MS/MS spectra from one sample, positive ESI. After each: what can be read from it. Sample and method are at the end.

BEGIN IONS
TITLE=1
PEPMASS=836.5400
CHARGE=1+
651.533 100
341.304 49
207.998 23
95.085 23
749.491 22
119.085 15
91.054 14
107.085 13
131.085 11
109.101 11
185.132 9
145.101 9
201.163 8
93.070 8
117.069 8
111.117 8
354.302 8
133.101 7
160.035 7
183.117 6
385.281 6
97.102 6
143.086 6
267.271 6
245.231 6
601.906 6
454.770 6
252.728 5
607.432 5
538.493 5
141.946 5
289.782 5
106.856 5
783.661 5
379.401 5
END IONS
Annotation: Peaks explained: 341.304 C21H41O3+, 119.085 C9H11+, 95.085 C7H11+, 91.054 C7H7+. PS 40:6, C46H78NO10P, [M+H]+; phosphatidylserine by its class-specific fragments. Eluted at 700 s.

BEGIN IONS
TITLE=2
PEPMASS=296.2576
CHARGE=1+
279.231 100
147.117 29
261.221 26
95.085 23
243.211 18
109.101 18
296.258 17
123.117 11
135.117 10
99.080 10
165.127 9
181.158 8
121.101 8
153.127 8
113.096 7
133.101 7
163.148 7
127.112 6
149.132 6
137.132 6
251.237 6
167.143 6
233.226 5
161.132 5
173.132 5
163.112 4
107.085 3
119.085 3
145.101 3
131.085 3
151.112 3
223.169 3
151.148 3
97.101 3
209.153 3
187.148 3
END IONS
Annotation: Peaks explained: 279.231 C18H31O2+, 261.221 C18H29O+, 147.117 C11H15+, 95.085 C7H11+. Ion formula C18H34NO2+; adduct and structure open. Confidence 1.00. Eluted at 716 s.

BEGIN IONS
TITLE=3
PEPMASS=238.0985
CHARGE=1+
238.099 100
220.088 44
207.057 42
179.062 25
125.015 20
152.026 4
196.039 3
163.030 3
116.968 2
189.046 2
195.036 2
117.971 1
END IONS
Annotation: Losses: H2O (water) to 220.088, CH5N (methylamine) to 207.057. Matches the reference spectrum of Ketamine. Formula C13H16ClNO, ion [M+H]+, structure CNC1(c2ccccc2Cl)CCCCC1=O. Isomers are not excluded. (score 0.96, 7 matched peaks). Eluted at 722 s.

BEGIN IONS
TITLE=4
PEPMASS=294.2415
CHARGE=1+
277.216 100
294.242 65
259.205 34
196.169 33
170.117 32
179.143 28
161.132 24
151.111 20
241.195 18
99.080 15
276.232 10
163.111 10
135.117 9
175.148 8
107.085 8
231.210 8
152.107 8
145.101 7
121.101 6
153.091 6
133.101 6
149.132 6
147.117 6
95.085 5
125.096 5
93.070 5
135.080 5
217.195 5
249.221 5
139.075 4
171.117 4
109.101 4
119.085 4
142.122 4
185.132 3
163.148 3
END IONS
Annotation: Main product ions: 277.216 C18H29O2+, 259.205 C18H27O+, 196.169 C12H22NO+, 170.117 C9H16NO2+. Ion formula C18H32NO2+; adduct and structure open. Confidence 1.00. Eluted at 742 s.

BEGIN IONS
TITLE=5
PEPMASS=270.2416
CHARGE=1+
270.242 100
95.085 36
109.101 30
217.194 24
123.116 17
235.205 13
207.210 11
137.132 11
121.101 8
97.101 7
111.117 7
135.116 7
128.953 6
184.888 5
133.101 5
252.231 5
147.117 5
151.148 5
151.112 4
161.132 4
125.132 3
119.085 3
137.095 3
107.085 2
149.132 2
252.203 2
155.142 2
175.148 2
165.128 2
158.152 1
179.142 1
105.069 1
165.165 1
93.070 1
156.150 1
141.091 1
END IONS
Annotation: Assigned ions: 217.194 C16H25+, 123.116 C9H15+, 109.101 C8H13+, 95.085 C7H11+. Ion formula C16H32NO2+; adduct and structure open. Confidence 0.99. Eluted at 746 s.

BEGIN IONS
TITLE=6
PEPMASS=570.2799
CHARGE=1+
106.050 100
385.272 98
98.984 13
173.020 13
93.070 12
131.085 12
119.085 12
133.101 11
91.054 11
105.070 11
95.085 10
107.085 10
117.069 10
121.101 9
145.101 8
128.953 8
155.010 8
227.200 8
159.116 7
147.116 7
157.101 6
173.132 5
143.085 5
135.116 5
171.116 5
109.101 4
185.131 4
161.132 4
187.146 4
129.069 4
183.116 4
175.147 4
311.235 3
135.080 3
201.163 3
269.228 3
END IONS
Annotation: Fragment formulas: 173.020 C3H10O6P+, 106.050 C3H8NO3+, 98.984 H4O4P+. Lipid LPS 22:6 (C28H44NO9P, [M+H]+), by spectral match. Eluted at 758 s.

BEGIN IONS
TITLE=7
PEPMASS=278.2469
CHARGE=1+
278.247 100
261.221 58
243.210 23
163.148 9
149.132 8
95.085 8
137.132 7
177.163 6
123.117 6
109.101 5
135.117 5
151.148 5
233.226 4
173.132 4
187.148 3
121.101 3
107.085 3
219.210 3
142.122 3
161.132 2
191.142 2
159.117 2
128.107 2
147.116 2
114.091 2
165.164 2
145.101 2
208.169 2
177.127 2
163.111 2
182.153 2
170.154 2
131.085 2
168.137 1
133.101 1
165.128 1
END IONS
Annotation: Assigned ions: 261.221 C18H29O+, 243.210 C18H27+, 163.148 C12H19+, 149.132 C11H17+, 137.132 C10H17+, 95.085 C7H11+. Ion formula C18H32NO+; adduct and structure open. Confidence 0.98. Eluted at 770 s.

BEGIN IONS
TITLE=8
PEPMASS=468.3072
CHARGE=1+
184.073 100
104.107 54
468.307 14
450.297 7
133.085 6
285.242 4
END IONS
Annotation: Peaks explained: 450.297 C22H45NO6P+, 184.073 C5H15NO4P+, 133.085 C6H13O3+, 104.107 C5H14NO+. Lipid: LPC 14:0 (C22H46NO7P, [M+H]+). The spectrum gives chain length, not branching or attachment site. Eluted at 774 s.

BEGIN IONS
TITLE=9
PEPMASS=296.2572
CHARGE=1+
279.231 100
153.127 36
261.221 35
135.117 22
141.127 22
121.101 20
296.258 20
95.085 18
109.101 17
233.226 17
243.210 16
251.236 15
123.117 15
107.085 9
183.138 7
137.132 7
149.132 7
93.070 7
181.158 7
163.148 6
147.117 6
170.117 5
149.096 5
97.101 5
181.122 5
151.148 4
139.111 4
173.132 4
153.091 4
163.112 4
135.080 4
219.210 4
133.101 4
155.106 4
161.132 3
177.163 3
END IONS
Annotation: Fragments: 279.231 C18H31O2+, 261.221 C18H29O+, 153.127 C10H17O+, 141.127 C9H17O+, 135.117 C10H15+, 121.101 C9H13+. Ion formula C18H34NO2+; adduct and structure open. Confidence 0.98. Eluted at 780 s.

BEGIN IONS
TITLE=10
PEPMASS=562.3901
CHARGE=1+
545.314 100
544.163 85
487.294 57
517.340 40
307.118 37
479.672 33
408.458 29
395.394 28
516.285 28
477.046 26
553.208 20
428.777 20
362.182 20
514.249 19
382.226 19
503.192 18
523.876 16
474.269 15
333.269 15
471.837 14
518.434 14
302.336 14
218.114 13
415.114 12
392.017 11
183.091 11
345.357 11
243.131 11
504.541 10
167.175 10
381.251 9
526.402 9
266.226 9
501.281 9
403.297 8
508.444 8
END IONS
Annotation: Not annotated. Eluted at 809 s.

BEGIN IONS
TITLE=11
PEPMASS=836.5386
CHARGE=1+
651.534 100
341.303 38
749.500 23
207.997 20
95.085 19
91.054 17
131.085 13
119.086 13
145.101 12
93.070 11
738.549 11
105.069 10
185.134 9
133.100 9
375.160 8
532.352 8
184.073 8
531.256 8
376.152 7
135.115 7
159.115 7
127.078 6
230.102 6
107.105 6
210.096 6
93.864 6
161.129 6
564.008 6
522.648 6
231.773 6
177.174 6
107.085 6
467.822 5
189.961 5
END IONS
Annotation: Peaks explained: 341.303 C21H41O3+, 131.085 C10H11+, 95.085 C7H11+, 91.054 C7H7+. phosphatidylserine; PS 40:6; C46H78NO10P; [M+H]+. Only the total of carbons and double bonds is known. Eluted at 827 s.

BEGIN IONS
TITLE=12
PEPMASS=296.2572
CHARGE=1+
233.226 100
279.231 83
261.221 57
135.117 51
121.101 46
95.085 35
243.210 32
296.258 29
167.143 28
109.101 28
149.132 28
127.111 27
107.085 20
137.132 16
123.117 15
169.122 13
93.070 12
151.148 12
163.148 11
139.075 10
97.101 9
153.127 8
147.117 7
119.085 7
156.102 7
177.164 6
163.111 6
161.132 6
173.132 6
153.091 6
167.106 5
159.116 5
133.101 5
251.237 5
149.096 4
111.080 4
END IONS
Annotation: Fragment formulas: 279.231 C18H31O2+, 261.221 C18H29O+, 233.226 C17H29+, 135.117 C10H15+, 121.101 C9H13+, 95.085 C7H11+. Ion formula C18H34NO2+; adduct and structure open. Confidence 1.00. Eluted at 843 s.

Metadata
Species: Mus musculus
Acquired on: LTQ Orbitrap Velos
This injection: treatment: wild-type West Nile virus; extract: MPLEx chloroform/methanol, lipid phase; strain: C57BL/6J; method: LC-MS/MS lipidomics, positive mode, C18 150 mm; material: brain cortex; time: 1 days
Study: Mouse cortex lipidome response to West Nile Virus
